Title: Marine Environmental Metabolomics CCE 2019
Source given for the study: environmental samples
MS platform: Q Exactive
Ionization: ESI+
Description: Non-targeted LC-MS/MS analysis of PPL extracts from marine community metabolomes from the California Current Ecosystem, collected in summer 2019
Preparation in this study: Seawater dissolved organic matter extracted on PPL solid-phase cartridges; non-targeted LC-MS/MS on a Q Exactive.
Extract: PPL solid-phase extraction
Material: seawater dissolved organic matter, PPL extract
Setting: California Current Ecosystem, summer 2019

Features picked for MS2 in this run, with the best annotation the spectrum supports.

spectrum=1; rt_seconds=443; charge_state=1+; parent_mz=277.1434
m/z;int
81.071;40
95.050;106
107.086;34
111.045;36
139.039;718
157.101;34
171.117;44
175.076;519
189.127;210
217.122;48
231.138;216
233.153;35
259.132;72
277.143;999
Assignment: Ion formula C16H21O4+; adduct and structure open.
Annotated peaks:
81.071 C6H9+
95.050 C6H7O+
107.086 C8H11+
111.045 C6H7O2+
139.039 C7H7O3+
157.101 C12H13+
171.117 C13H15+
175.076 C11H11O2+
189.127 C13H17O+ loss of C3H4O3
217.122 C14H17O2+ loss of C2H4O2
231.138 C15H19O2+ loss of CH2O2
277.143 C16H21O4+ precursor

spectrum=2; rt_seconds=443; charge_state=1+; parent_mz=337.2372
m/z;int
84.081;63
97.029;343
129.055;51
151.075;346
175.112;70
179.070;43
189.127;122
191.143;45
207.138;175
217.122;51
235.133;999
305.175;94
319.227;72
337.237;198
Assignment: Ion formula C20H33O4+; adduct and structure open.
Annotated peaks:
97.029 C5H5O2+
129.055 C6H9O3+
151.075 C9H11O2+
175.112 C12H15O+
179.070 C10H11O3+
189.127 C13H17O+
191.143 C13H19O+
207.138 C13H19O2+
235.133 C14H19O3+
337.237 C20H33O4+ precursor

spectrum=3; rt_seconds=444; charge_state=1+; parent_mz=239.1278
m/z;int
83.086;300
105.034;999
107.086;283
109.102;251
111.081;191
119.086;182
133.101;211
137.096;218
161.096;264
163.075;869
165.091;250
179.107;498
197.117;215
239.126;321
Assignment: Ion C13H19O4+, likely [M+H]+ of C13H18O4; structure open. Class: Benzene and substituted derivatives.
Annotated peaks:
83.086 C6H11+
105.034 C7H5O+
107.086 C8H11+
109.102 C8H13+
111.081 C7H11O+
119.086 C9H11+
137.096 C9H13O+
161.096 C11H13O+ loss of C2H6O3
163.075 C10H11O2+ loss of C3H8O2
165.091 C10H13O2+ loss of C3H6O2
179.107 C11H15O2+ loss of C2H4O2
197.117 C11H17O3+ loss of C2H2O
239.126 C13H19O4+ precursor

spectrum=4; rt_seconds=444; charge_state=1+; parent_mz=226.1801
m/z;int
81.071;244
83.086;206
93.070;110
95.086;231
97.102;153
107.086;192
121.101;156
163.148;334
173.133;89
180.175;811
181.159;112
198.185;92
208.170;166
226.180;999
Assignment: Level 3: related to the [M+H-H2O]+ ion of Brassylic acid, O=C(O)CCCCCCCCCCCC(=O)O, with +HN -O (-0.9840 Da). That gives C13H24NO2+. Probably O replaced by NH (such as acid to amide); the site is not known. The scaffold is a hypothesis.
Annotated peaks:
81.071 C6H9+
83.086 C6H11+
93.070 C7H9+
95.086 C7H11+
97.102 C7H13+
107.086 C8H11+
121.101 C9H13+
163.148 C12H19+ loss of CH5NO2
173.133 C13H17+ loss of 2 H2O + NH3
180.175 C12H22N+ loss of CH2O2
181.159 C12H21O+ loss of CH3NO
208.170 C13H22NO+ loss of H2O
226.180 C13H24NO2+ precursor

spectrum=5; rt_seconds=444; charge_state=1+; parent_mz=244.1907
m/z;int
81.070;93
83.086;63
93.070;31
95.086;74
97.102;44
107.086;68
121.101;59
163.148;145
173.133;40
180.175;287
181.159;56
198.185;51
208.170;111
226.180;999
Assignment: Ion C13H26NO3+, likely [M+H]+ of C13H25NO3; structure open. Class: Fatty Acyls.
Candidates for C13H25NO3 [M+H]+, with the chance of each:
13-amino-13-oxotridecanoic acid, NC(=O)CCCCCCCCCCCC(=O)O (in silico), p=0.21
other, p=0.79
Annotated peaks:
81.070 C6H9+
83.086 C6H11+
95.086 C7H11+
97.102 C7H13+
107.086 C8H11+
121.101 C9H13+
163.148 C12H19+ loss of CH7NO3
173.133 C13H17+ loss of H9NO3
180.175 C12H22N+ loss of CH2O2 + H2O
181.159 C12H21O+ loss of CH5NO2
198.185 C12H24NO+ loss of CH2O2
208.170 C13H22NO+ loss of 2 H2O
226.180 C13H24NO2+ loss of H2O

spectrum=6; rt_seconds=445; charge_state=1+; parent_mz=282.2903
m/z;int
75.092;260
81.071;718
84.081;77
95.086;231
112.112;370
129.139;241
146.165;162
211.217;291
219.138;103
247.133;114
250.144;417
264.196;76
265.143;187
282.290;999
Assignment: Ion C17H36N3+, likely [M+H]+ of C17H35N3; structure open.
Candidates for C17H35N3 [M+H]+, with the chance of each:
CC(C)=CCCC(C)=CCNCCCNCCCCN (in silico), p=0.08
CC(C)=CCCC(C)=CCNCCCCNCCCN (in silico), p=0.06
other, p=0.86
Annotated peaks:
75.092 C3H11N2+
81.071 C6H9+
84.081 C5H10N+
95.086 C7H11+
112.112 C7H14N+
129.139 C7H17N2+
146.165 C7H20N3+
211.217 C13H27N2+ loss of C4H9N
282.290 C17H36N3+ precursor

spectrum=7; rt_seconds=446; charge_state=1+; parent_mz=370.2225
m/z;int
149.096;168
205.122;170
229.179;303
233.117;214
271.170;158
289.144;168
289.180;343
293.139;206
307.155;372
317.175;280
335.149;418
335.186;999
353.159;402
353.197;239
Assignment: Ion C19H32NO6+, likely [M+NH4]+ of C19H28O6; structure open.
Annotated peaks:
149.096 C10H13O+
205.122 C13H17O2+
271.170 C18H23O2+ loss of CH9NO4
289.144 C17H21O4+ loss of C2H11NO2
289.180 C18H25O3+ loss of CH7NO3
293.139 C16H21O5+ loss of C3H11NO
307.155 C17H23O5+ loss of C2H9NO
317.175 C19H25O4+ loss of 2 H2O + NH3
335.186 C19H27O5+ loss of H2O + NH3
353.197 C19H29O6+ loss of NH3

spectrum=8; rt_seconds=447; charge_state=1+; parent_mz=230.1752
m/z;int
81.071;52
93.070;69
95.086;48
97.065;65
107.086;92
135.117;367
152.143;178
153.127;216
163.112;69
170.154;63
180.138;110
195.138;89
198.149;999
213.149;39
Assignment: Ion formula C12H24NO3+; adduct and structure open. Class: Fatty Acyls.
Annotated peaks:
81.071 C6H9+
93.070 C7H9+
95.086 C7H11+
97.065 C6H9O+
107.086 C8H11+
135.117 C10H15+ loss of C2H9NO3
152.143 C10H18N+ loss of C2H6O3
153.127 C10H17O+ loss of C2H7NO2
163.112 C11H15O+ loss of CH9NO2
170.154 C10H20NO+ loss of C2H4O2
180.138 C11H18NO+ loss of CH6O2
195.138 C12H19O2+ loss of H2O + NH3
198.149 C11H20NO2+ loss of CH4O

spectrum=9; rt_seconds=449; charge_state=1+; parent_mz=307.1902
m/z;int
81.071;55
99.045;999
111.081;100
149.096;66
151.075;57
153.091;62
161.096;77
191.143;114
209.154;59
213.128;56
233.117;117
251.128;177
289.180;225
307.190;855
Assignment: Ion formula C18H27O4+; adduct and structure open.
Annotated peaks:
81.071 C6H9+
99.045 C5H7O2+
111.081 C7H11O+
149.096 C10H13O+
151.075 C9H11O2+
153.091 C9H13O2+
161.096 C11H13O+
191.143 C13H19O+
209.154 C13H21O2+ loss of C5H6O2
213.128 C15H17O+ loss of C3H10O3
233.117 C14H17O3+ loss of C4H10O
251.128 C14H19O4+ loss of C4H8
289.180 C18H25O3+ loss of H2O
307.190 C18H27O4+ precursor

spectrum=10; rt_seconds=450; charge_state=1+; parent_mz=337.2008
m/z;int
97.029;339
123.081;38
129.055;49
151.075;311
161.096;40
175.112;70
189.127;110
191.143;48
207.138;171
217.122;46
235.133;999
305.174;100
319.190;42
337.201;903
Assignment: Ion C19H29O5+, likely [M+H]+ of C19H28O5; structure open.
Annotated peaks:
97.029 C5H5O2+
129.055 C6H9O3+
151.075 C9H11O2+
175.112 C12H15O+
189.127 C13H17O+
191.143 C13H19O+
207.138 C13H19O2+
217.122 C14H17O2+
235.133 C14H19O3+
319.190 C19H27O4+ loss of H2O
337.201 C19H29O5+ precursor

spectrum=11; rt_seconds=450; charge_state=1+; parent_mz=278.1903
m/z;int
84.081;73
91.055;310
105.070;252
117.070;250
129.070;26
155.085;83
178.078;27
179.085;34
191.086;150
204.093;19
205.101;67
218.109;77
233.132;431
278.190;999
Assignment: Level 2: Amitriptyline | C20H23N | [M+H]+ | CN(C)CCC=C1c2ccccc2CCc2ccccc21. Belongs to Benzenoids / Dibenzocycloheptenes.
Annotated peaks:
84.081 C5H10N+
91.055 C7H7+ benzyl/tropylium
105.070 C8H9+
117.070 C9H9+
129.070 C10H9+
155.085 C12H11+
179.085 C14H11+ loss of C6H13N
191.086 C15H11+ loss of C5H13N
205.101 C16H13+ from *C=C1c2ccccc2CCc2ccccc21
218.109 C17H14+•
233.132 C18H17+ loss of C2H7N
278.190 C20H24N+ precursor

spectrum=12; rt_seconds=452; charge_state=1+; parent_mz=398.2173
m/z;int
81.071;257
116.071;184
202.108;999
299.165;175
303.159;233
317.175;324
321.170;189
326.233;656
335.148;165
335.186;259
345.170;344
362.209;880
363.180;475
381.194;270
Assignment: Ion formula C20H32NO7+; adduct and structure open.
Annotated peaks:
81.071 C6H9+
202.108 C9H16NO4+
299.165 C19H23O3+ loss of CH9NO4
303.159 C18H23O4+ loss of C2H9NO3
317.175 C19H25O4+ loss of CH7NO3
321.170 C18H25O5+ loss of C2H7NO2
326.233 C18H32NO4+ loss of C2O3
335.186 C19H27O5+ loss of CH5NO2
345.170 C20H25O5+ loss of 2 H2O + NH3
363.180 C20H27O6+ loss of H2O + NH3

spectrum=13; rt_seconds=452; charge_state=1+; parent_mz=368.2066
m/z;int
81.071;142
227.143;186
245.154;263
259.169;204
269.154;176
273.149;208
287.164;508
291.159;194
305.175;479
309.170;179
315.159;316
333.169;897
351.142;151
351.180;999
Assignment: Ion C19H30NO6+, likely [M+NH4]+ of C19H26O6; structure open.
Annotated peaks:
81.071 C6H9+
227.143 C16H19O+
245.154 C16H21O2+
259.169 C17H23O2+
269.154 C18H21O2+ loss of CH9NO4
273.149 C17H21O3+ loss of C2H9NO3
287.164 C18H23O3+ loss of CH7NO3
291.159 C17H23O4+ loss of C2H7NO2
305.175 C18H25O4+ loss of CH5NO2
309.170 C17H25O5+ loss of C2H5NO
315.159 C19H23O4+ loss of 2 H2O + NH3
351.180 C19H27O6+ loss of NH3

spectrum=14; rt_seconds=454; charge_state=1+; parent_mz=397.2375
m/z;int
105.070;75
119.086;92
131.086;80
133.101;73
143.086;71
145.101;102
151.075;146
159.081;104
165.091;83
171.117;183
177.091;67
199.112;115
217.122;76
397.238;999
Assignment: Ion C25H33O4+, likely [M+H]+ of C25H32O4; structure open. Class: Prenol lipids.
Annotated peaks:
105.070 C8H9+
119.086 C9H11+
131.086 C10H11+
143.086 C11H11+
151.075 C9H11O2+
159.081 C11H11O+
165.091 C10H13O2+
171.117 C13H15+
177.091 C11H13O2+
199.112 C14H15O+
217.122 C14H17O2+
397.238 C25H33O4+ precursor

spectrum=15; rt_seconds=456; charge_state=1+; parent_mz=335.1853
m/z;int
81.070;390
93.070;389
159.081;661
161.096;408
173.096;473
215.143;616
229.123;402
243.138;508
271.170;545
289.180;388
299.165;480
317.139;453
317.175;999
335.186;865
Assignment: Ion formula C19H27O5+; adduct and structure open.
Annotated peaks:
81.070 C6H9+
93.070 C7H9+
159.081 C11H11O+
161.096 C11H13O+
173.096 C12H13O+
215.143 C15H19O+
229.123 C15H17O2+
243.138 C16H19O2+ loss of C3H8O3
271.170 C18H23O2+ loss of CH2O2 + H2O
289.180 C18H25O3+ loss of CH2O2
299.165 C19H23O3+ loss of 2 H2O
317.175 C19H25O4+ loss of H2O
335.186 C19H27O5+ precursor

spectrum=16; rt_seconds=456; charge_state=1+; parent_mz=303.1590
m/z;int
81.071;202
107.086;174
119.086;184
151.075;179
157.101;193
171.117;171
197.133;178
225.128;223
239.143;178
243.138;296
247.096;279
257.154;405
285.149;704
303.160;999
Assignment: Ion formula C18H23O4+; adduct and structure open.
Annotated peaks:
81.071 C6H9+
107.086 C8H11+
119.086 C9H11+
151.075 C9H11O2+
157.101 C12H13+
171.117 C13H15+
197.133 C15H17+
225.128 C16H17O+ loss of C2H6O3
239.143 C17H19O+ loss of CH2O2 + H2O
243.138 C16H19O2+ loss of C2H4O2
247.096 C14H15O4+ loss of C4H8
257.154 C17H21O2+ loss of CH2O2
285.149 C18H21O3+ loss of H2O
303.160 C18H23O4+ precursor

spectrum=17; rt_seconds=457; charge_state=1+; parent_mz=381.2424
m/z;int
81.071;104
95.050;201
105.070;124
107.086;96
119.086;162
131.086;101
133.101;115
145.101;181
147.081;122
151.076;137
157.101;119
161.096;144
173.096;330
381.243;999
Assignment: Ion formula C25H33O3+; adduct and structure open.
Annotated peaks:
81.071 C6H9+
95.050 C6H7O+
105.070 C8H9+
107.086 C8H11+
119.086 C9H11+
131.086 C10H11+
147.081 C10H11O+
151.076 C9H11O2+
157.101 C12H13+
161.096 C11H13O+
173.096 C12H13O+
381.243 C25H33O3+ precursor

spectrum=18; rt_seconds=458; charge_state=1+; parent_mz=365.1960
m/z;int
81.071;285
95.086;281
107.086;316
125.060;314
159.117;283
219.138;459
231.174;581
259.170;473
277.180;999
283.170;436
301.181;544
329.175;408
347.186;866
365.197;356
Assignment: Ion C20H29O6+, likely [M+H]+ of C20H28O6; structure open.
Annotated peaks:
81.071 C6H9+
95.086 C7H11+
107.086 C8H11+
125.060 C7H9O2+
159.117 C12H15+
219.138 C14H19O2+
231.174 C16H23O+
259.170 C17H23O2+
277.180 C17H25O3+ loss of C3H4O3
283.170 C19H23O2+ loss of CH6O4
301.181 C19H25O3+ loss of CH2O2 + H2O
329.175 C20H25O4+ loss of 2 H2O
347.186 C20H27O5+ loss of H2O
365.197 C20H29O6+ precursor

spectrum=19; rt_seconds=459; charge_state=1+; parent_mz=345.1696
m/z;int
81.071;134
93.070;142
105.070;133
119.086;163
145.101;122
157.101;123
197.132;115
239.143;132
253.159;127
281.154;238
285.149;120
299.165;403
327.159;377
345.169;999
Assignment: Ion formula C20H25O5+; adduct and structure open.
Annotated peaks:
81.071 C6H9+
93.070 C7H9+
105.070 C8H9+
119.086 C9H11+
157.101 C12H13+
197.132 C15H17+
239.143 C17H19O+
253.159 C18H21O+ loss of C2H4O4
281.154 C19H21O2+ loss of CH2O2 + H2O
285.149 C18H21O3+ loss of C2H4O2
299.165 C19H23O3+ loss of CH2O2
327.159 C20H23O4+ loss of H2O
345.169 C20H25O5+ precursor

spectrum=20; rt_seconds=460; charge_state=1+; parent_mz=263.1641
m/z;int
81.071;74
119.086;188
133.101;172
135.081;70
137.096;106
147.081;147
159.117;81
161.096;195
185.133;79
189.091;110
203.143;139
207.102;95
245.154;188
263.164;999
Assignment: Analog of Damsin (C=C1C(=O)OC2C1CCC(C)C1CCC(=O)C12C); mass difference +14.0157, +CH2. That gives C16H22O3 ([M+H]+). The scaffold is a hypothesis.
Annotated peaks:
81.071 C6H9+
119.086 C9H11+
135.081 C9H11O+
137.096 C9H13O+
147.081 C10H11O+
159.117 C12H15+
161.096 C11H13O+
185.133 C14H17+ loss of C2H6O3
189.091 C12H13O2+ loss of C4H10O
203.143 C14H19O+ loss of C2H4O2
245.154 C16H21O2+ loss of H2O
263.164 C16H23O3+ precursor

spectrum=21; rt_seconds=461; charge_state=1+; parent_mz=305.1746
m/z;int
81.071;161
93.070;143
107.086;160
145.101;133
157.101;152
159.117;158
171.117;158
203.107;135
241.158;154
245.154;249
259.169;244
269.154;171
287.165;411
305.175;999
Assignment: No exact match. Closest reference: parthenolide, C=C1C(=O)OC2C1CCC(C)=CCCC1(C)OC21 ([M+H]+ 249.1485), shifted by +56.0262 (+C3H4O). Formula C18H24O4, [M+H]+. Treat the relationship as a lead only.
Annotated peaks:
81.071 C6H9+
93.070 C7H9+
107.086 C8H11+
157.101 C12H13+
159.117 C12H15+
171.117 C13H15+
203.107 C13H15O2+
241.158 C17H21O+ loss of CH2O2 + H2O
245.154 C16H21O2+ loss of C2H4O2
259.169 C17H23O2+ loss of CH2O2
269.154 C18H21O2+ loss of 2 H2O
287.165 C18H23O3+ loss of H2O
305.175 C18H25O4+ precursor

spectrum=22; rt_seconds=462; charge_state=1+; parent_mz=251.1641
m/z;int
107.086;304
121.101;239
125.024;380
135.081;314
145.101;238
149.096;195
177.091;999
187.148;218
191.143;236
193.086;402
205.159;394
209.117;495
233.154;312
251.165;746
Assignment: Ion C15H23O3+, likely [M+H]+ of C15H22O3; structure open.
Annotated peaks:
107.086 C8H11+
121.101 C9H13+
125.024 C6H5O3+
135.081 C9H11O+
149.096 C10H13O+
177.091 C11H13O2+ loss of C4H10O
187.148 C14H19+ loss of CH2O2 + H2O
191.143 C13H19O+ loss of C2H4O2
193.086 C11H13O3+ loss of C4H10
205.159 C14H21O+ loss of CH2O2
209.117 C12H17O3+ loss of C3H6
233.154 C15H21O2+ loss of H2O
251.165 C15H23O3+ precursor

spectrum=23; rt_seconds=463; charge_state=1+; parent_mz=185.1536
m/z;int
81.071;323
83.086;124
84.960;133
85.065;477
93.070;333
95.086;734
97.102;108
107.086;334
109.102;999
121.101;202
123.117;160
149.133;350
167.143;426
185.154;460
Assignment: Ion C11H21O2+, likely [M+H]+ of C11H20O2; structure open.
Annotated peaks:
81.071 C6H9+
83.086 C6H11+
85.065 C5H9O+
93.070 C7H9+ loss of C4H12O2
95.086 C7H11+ loss of C4H10O2
97.102 C7H13+ loss of C4H8O2
107.086 C8H11+ loss of C3H10O2
109.102 C8H13+ loss of C3H8O2
121.101 C9H13+ loss of C2H8O2
123.117 C9H15+ loss of C2H6O2
149.133 C11H17+ loss of 2 H2O
167.143 C11H19O+ loss of H2O
185.154 C11H21O2+ precursor

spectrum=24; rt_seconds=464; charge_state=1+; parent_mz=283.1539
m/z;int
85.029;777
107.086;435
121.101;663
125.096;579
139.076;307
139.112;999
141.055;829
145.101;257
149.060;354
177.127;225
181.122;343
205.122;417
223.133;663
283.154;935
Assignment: Ion C15H23O5+, likely [M+H]+ of C15H22O5; structure open.
Annotated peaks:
85.029 C4H5O2+
107.086 C8H11+
121.101 C9H13+
125.096 C8H13O+
139.076 C8H11O2+
139.112 C9H15O+
141.055 C7H9O3+
149.060 C9H9O2+
177.127 C12H17O+
181.122 C11H17O2+
205.122 C13H17O2+ loss of C2H6O3
223.133 C13H19O3+ loss of C2H4O2
283.154 C15H23O5+ precursor

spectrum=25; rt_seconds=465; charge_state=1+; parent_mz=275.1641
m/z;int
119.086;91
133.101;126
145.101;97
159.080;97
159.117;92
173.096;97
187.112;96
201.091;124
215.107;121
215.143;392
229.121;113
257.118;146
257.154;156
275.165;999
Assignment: Ion formula C17H23O3+; adduct and structure open.
Annotated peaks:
119.086 C9H11+
159.080 C11H11O+
159.117 C12H15+
173.096 C12H13O+
187.112 C13H15O+ loss of C4H8O2
201.091 C13H13O2+ loss of C4H10O
215.107 C14H15O2+ loss of C3H8O
215.143 C15H19O+ loss of C2H4O2
257.154 C17H21O2+ loss of H2O
275.165 C17H23O3+ precursor

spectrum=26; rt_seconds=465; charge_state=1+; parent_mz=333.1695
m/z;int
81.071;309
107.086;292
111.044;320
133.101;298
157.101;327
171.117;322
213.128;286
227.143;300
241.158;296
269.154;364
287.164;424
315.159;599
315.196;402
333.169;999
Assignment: Ion formula C19H25O5+; adduct and structure open.
Annotated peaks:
81.071 C6H9+
107.086 C8H11+
111.044 C6H7O2+
157.101 C12H13+
171.117 C13H15+
213.128 C15H17O+
227.143 C16H19O+
269.154 C18H21O2+ loss of CH2O2 + H2O
287.164 C18H23O3+ loss of CH2O2
315.159 C19H23O4+ loss of H2O
333.169 C19H25O5+ precursor

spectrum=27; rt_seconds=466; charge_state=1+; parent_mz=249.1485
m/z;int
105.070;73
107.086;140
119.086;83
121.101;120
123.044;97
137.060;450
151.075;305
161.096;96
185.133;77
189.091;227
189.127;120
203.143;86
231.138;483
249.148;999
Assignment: Ion C15H21O3+, likely [M+H]+ of C15H20O3; structure open.
Annotated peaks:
105.070 C8H9+
107.086 C8H11+
119.086 C9H11+
121.101 C9H13+
123.044 C7H7O2+
137.060 C8H9O2+
151.075 C9H11O2+ loss of C6H10O
161.096 C11H13O+ loss of C4H8O2
185.133 C14H17+ loss of CH2O2 + H2O
189.091 C12H13O2+ loss of C3H8O
189.127 C13H17O+ loss of C2H4O2
203.143 C14H19O+ loss of CH2O2
231.138 C15H19O2+ loss of H2O
249.148 C15H21O3+ precursor

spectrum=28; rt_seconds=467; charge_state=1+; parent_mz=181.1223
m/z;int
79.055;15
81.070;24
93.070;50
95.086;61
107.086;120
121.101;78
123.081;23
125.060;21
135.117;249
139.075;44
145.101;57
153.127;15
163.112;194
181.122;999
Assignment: [M+H]+, C11H16O2, CC1(C)CCCC2(C)OC(=O)C=C12, Dihydroactinidiolide [level 2] Regioisomers cannot be ruled out by MS2. Co-elutes with 24, which gives this ion as a fragment: possibly formed in the source.
Annotated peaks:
79.055 C6H7+
81.070 C6H9+
93.070 C7H9+ loss of C4H8O2
95.086 C7H11+ loss of C4H6O2
107.086 C8H11+ loss of C3H6O2
121.101 C9H13+ loss of C2H4O2
123.081 C8H11O+ loss of C3H6O
125.060 C7H9O2+ loss of C4H8
135.117 C10H15+ loss of CH2O2
139.075 C8H11O2+ loss of C3H6
153.127 C10H17O+ loss of CO
163.112 C11H15O+ loss of H2O
181.122 C11H17O2+ precursor

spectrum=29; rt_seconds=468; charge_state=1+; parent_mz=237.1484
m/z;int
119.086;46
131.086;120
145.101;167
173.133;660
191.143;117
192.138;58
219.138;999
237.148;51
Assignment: Ion C14H21O3+, likely [M+H]+ of C14H20O3; structure open.
Annotated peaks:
119.086 C9H11+
131.086 C10H11+
173.133 C13H17+ loss of CH2O2 + H2O
191.143 C13H19O+ loss of CH2O2
219.138 C14H19O2+ loss of H2O
237.148 C14H21O3+ precursor

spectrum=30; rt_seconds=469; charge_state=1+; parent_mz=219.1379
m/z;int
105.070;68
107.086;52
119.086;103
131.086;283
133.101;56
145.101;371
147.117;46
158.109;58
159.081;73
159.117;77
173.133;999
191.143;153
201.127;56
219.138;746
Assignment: Ion formula C14H19O2+; adduct and structure open.
Annotated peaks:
105.070 C8H9+
107.086 C8H11+
119.086 C9H11+
131.086 C10H11+ loss of C4H8O2
147.117 C11H15+ loss of C3H4O2
159.081 C11H11O+ loss of C3H8O
159.117 C12H15+ loss of C2H4O2
173.133 C13H17+ loss of CH2O2
191.143 C13H19O+ loss of CO
201.127 C14H17O+ loss of H2O
219.138 C14H19O2+ precursor

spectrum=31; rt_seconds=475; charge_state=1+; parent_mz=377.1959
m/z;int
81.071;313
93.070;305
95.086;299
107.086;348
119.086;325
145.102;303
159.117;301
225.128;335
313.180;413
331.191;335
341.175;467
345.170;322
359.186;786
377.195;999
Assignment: Ion C21H29O6+, likely [M+H]+ of C21H28O6; structure open.
Annotated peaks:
81.071 C6H9+
93.070 C7H9+
95.086 C7H11+
107.086 C8H11+
119.086 C9H11+
159.117 C12H15+
225.128 C16H17O+
313.180 C20H25O3+ loss of CH2O2 + H2O
331.191 C20H27O4+ loss of CH2O2
341.175 C21H25O4+ loss of 2 H2O
345.170 C20H25O5+ loss of CH4O
359.186 C21H27O5+ loss of H2O
377.195 C21H29O6+ precursor

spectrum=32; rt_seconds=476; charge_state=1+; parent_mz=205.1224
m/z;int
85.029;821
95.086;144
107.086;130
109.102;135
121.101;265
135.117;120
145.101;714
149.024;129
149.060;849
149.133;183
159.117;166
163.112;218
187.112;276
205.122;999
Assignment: Ion formula C13H17O2+; adduct and structure open.
Annotated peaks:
85.029 C4H5O2+
95.086 C7H11+
107.086 C8H11+ loss of C5H6O2
109.102 C8H13+ loss of C5H4O2
121.101 C9H13+ loss of C4H4O2
135.117 C10H15+ loss of C3H2O2
149.060 C9H9O2+ loss of C4H8
149.133 C11H17+ loss of C2O2
159.117 C12H15+ loss of CH2O2
163.112 C11H15O+ loss of C2H2O
187.112 C13H15O+ loss of H2O
205.122 C13H17O2+ precursor

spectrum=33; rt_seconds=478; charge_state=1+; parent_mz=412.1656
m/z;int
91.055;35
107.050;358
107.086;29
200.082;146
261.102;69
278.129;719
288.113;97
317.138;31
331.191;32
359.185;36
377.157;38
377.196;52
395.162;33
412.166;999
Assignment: [M+H]+ of C25H21N3O3: Coelenteramide, O=C(Cc1ccc(O)cc1)Nc1ncc(-c2ccc(O)cc2)nc1Cc1ccccc1. Class: Benzene and substituted derivatives.
Candidates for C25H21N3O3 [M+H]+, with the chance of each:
Coelenteramide, O=C(Cc1ccc(O)cc1)Nc1ncc(-c2ccc(O)cc2)nc1Cc1ccccc1, p=0.97
other, p=0.03
Annotated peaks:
91.055 C7H7+ benzyl/tropylium
107.050 C7H7O+ hydroxybenzyl
107.086 C8H11+
200.082 C11H10N3O+
261.102 C17H13N2O+ from *c1ncc(-c2ccc(O)cc2)nc1Cc1ccccc1
278.129 C17H16N3O+ from *Nc1ncc(-c2ccc(O)cc2)nc1Cc1ccccc1
412.166 C25H22N3O3+ precursor
